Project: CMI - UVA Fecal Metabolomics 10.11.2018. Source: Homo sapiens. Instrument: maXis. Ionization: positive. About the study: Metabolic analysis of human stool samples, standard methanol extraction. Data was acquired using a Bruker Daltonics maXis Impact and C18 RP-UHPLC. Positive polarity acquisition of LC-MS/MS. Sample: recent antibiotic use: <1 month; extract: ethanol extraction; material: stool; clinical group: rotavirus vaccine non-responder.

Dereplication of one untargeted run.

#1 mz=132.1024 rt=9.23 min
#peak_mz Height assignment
86.0958 1.00 C5H12N+
132.1024 0.31 precursor
115.9641 0.25
120.9664 0.11
92.9035 0.10
121.9688 0.10
100.0126 0.10
116.9705 0.09
98.9635 0.08
106.0131 0.08
88.0094 0.08
107.0122 0.04
Assignment: Ion C6H14NO2+, likely [M+H]+ of C6H13NO2; structure open. Class: Carboxylic acids and derivatives. (p = 0.94).
Candidates for C6H13NO2 [M+H]+, with the chance of each: Leucine, CC(C)CC(N)C(=O)O: 0.50; Isoleucine, CCC(C)C(N)C(=O)O: 0.07; not listed: 0.43

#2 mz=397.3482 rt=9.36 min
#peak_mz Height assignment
397.3476 1.00 precursor
81.0697 0.21 C6H9+
395.3698 0.21
145.1010 0.09 C11H13+
159.1157 0.07
147.1165 0.06 C11H15+
111.1203 0.06
95.0896 0.05
161.1324 0.05 C12H17+
137.1330 0.05 C10H17+
175.1131 0.04 C12H15O+
79.0537 0.04 C6H7+
83.0865 0.04 C6H11+
163.1474 0.04
200.1570 0.04 C15H20+•
173.1336 0.04 C13H17+
107.0851 0.04 C8H11+
189.1639 0.04 C14H21+
129.0726 0.03
125.1293 0.03
85.1006 0.03 C6H13+
337.1029 0.03
Assignment: The ion is C28H45O+. (p = 1.00).
Candidates for C28H44O [M+H]+, with the chance of each: ergosta-5,7,24(28)-trien-3beta-ol, C=C(CCC(C)C1CCC2C3=CC=C4CC(O)CCC4(C)C3CCC21C)C(C)C: 0.30; Vitamin D2, C=C1CCC(O)CC1=CC=C1CCCC2(C)C1CCC2C(C)C=CC(C)C(C)C: 0.07; CC(C)C(C)C=CC(C)C1CCC2C3CC(=O)C4CC=CCC4(C)C3CCC12C: 0.05; not listed: 0.58

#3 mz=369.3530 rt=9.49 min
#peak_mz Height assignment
369.3526 1.00 precursor
147.1181 0.39 C11H15+
161.1337 0.34 C12H17+
109.1014 0.24 C8H13+
135.1156 0.21
95.0857 0.18 C7H11+
97.1006 0.13 C7H13+
107.0855 0.12 C8H11+
119.0862 0.11 C9H11+
215.1797 0.10 C16H23+
105.0704 0.10 C8H9+
133.0998 0.10
83.0867 0.10 C6H11+
243.2087 0.10
81.0691 0.09 C6H9+
259.2437 0.09 C19H31+
175.1490 0.08 C13H19+
229.1961 0.07 C17H25+
121.1032 0.07
201.1610 0.07
189.1639 0.07 C14H21+
257.2297 0.07
Assignment: The ion is C27H45+. Class: Steroids and steroid derivatives. (p = 1.00)

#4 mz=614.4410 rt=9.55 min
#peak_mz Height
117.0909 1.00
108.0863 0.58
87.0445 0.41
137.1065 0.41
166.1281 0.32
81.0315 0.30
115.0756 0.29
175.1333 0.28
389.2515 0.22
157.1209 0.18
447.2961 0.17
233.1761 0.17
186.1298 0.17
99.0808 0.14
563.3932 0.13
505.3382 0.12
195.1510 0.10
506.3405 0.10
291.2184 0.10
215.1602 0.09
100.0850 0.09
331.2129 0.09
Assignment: No confident match or formula.

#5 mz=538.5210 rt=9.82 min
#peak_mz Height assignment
264.2698 1.00 C18H34N+
282.2803 0.28 C18H36NO+
520.5115 0.18 C34H66NO2+
265.2727 0.15
521.5098 0.06
283.2818 0.04
252.2764 0.04
299.3070 0.04
490.5020 0.03
502.5045 0.03
236.2352 0.03
85.1018 0.03
300.3097 0.02
281.2980 0.02
253.2710 0.02
81.0687 0.02
Assignment: Fragments are those of a ceramide. Mass fits Cer 18:1;O2/16:0, C34H67NO3, as [M+H]+. Double-bond positions are not determined.

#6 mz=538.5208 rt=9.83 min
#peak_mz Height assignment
264.2701 1.00 C18H34N+
265.2737 0.22
520.5104 0.22 C34H66NO2+
282.2827 0.19
252.2726 0.10
299.3090 0.07
521.5151 0.05
502.5026 0.05 C34H64NO+
490.5027 0.04 C33H64NO+
281.3029 0.04
236.2386 0.04
82.0644 0.03
300.3124 0.03
264.2271 0.03
283.2860 0.03
503.4998 0.02
Assignment: Level 3: Cer 18:1;O2/16:0 | C34H67NO3 | [M+H]+.
